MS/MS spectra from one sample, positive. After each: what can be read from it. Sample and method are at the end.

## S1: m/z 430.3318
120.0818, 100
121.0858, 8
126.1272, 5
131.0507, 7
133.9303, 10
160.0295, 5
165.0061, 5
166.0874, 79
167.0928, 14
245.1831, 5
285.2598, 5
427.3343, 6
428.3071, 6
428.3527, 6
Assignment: Composition C27H44NO3+; not identified further. (p = 0.99). Observed at 750 s.
Peak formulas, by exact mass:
- 120.0818 C8H10N+
- 126.1272 C8H16N+
- 131.0507 C9H7O+
- 166.0874 C9H12NO2+
- 285.2598 C21H33+

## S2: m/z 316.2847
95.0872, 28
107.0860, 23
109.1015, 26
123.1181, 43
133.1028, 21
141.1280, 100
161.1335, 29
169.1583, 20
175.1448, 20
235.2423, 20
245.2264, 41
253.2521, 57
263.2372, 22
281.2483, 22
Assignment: Ion C18H38NO3+, likely [M+NH4]+ of C18H34O3; structure open. Likely class: Fatty Acyls. (p = 0.96). Observed at 648 s.
Peak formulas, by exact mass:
- 95.0872 C7H11+
- 107.0860 C8H11+
- 109.1015 C8H13+
- 123.1181 C9H15+
- 133.1028 C10H13+
- 141.1280 C9H17O+
- 161.1335 C12H17+
- 169.1583 C11H21O+
- 235.2423 C17H31+ (CH7NO3 lost)
- 245.2264 C18H29+ (H9NO3 lost)
- 253.2521 C17H33O+ (CH5NO2 lost)
- 263.2372 C18H31O+ (2 H2O + NH3 lost)
- 281.2483 C18H33O2+ (H2O + NH3 lost)
Possible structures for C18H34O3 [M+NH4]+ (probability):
- 10-Oxooctadecanoic acid, CCCCCCCCC(=O)CCCCCCCCC(=O)O: 48%
- 9-Oxooctadecanoic acid, CCCCCCCCCC(=O)CCCCCCCC(=O)O: 3%
- not listed: 49%

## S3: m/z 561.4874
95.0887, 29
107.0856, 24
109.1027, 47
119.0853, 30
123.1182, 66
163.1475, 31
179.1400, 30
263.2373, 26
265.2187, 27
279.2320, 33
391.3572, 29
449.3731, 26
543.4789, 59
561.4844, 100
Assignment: Ion formula probably C36H65O4+. (p = 0.80). Observed at 723 s.
Peak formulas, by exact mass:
- 107.0856 C8H11+
- 109.1027 C8H13+
- 119.0853 C9H11+
- 123.1182 C9H15+
- 163.1475 C12H19+
- 263.2373 C18H31O+
- 265.2187 C17H29O2+
- 279.2320 C18H31O2+
- 391.3572 C26H47O2+
- 543.4789 C36H63O3+ (H2O lost)
- 561.4844 C36H65O4+ precursor

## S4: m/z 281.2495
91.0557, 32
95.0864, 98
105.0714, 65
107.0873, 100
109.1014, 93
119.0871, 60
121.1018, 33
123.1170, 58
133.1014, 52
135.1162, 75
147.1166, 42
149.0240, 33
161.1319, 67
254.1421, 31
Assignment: Ion formula probably C18H33O2+. (p = 0.76). Observed at 641 s.
Peak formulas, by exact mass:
- 91.0557 C7H7+
- 95.0864 C7H11+
- 105.0714 C8H9+
- 107.0873 C8H11+
- 109.1014 C8H13+
- 119.0871 C9H11+
- 121.1018 C9H13+
- 123.1170 C9H15+
- 133.1014 C10H13+
- 135.1162 C10H15+
- 147.1166 C11H15+

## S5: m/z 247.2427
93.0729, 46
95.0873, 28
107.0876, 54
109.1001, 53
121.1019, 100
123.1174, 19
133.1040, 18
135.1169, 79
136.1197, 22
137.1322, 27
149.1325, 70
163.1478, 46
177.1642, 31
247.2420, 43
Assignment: Composition C18H31+; not identified further. (p = 1.00). Observed at 620 s.
Peak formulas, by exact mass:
- 95.0873 C7H11+
- 109.1001 C8H13+
- 121.1019 C9H13+
- 123.1174 C9H15+
- 135.1169 C10H15+
- 137.1322 C10H17+
- 149.1325 C11H17+ (C7H14 lost)
- 163.1478 C12H19+ (C6H12 lost)
- 177.1642 C13H21+ (C5H10 lost)
- 247.2420 C18H31+ precursor

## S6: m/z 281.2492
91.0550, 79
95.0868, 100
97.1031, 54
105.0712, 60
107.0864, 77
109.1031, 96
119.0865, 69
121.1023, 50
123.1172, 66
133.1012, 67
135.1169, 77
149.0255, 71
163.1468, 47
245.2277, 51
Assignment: Ion formula probably C18H33O2+. (p = 0.76). Observed at 642 s.
Peak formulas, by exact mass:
- 91.0550 C7H7+
- 95.0868 C7H11+
- 97.1031 C7H13+
- 105.0712 C8H9+
- 107.0864 C8H11+
- 109.1031 C8H13+
- 119.0865 C9H11+
- 121.1023 C9H13+
- 123.1172 C9H15+
- 133.1012 C10H13+
- 135.1169 C10H15+
- 163.1468 C12H19+
- 245.2277 C18H29+ (2 H2O lost)

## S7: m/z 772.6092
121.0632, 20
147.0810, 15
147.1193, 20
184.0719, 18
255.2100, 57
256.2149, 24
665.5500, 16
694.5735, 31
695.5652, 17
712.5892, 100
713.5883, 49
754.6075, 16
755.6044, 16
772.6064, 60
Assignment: Not annotated. Observed at 740 s.

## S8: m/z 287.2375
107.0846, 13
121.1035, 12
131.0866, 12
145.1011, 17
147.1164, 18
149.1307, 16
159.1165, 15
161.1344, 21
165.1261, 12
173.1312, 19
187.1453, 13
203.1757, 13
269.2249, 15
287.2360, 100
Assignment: Composition C20H31O+; not identified further. (p = 1.00). Observed at 746 s.
Peak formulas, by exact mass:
- 107.0846 C8H11+
- 131.0866 C10H11+
- 145.1011 C11H13+
- 147.1164 C11H15+
- 149.1307 C11H17+
- 159.1165 C12H15+
- 161.1344 C12H17+
- 165.1261 C11H17O+
- 173.1312 C13H17+
- 269.2249 C20H29+ (H2O lost)
- 287.2360 C20H31O+ precursor
Possible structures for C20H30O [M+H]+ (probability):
- Abietal, CC(C)C1=CC2=CCC3C(C)(C=O)CCCC3(C)C2CC1: 5%
- Dextropimarinal, C=CC1(C)C=C2CCC3C(C)(C=O)CCCC3(C)C2CC1: 5%
- not listed: 90%

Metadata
Organism: Homo sapiens
Acquired on: maXis
Study design: MS/MS data were collected from human stool samples in a time course study.
Method: maXis instrument, MS/MS
Material: stool
Study: Human Stool Study from Human Stool
Repository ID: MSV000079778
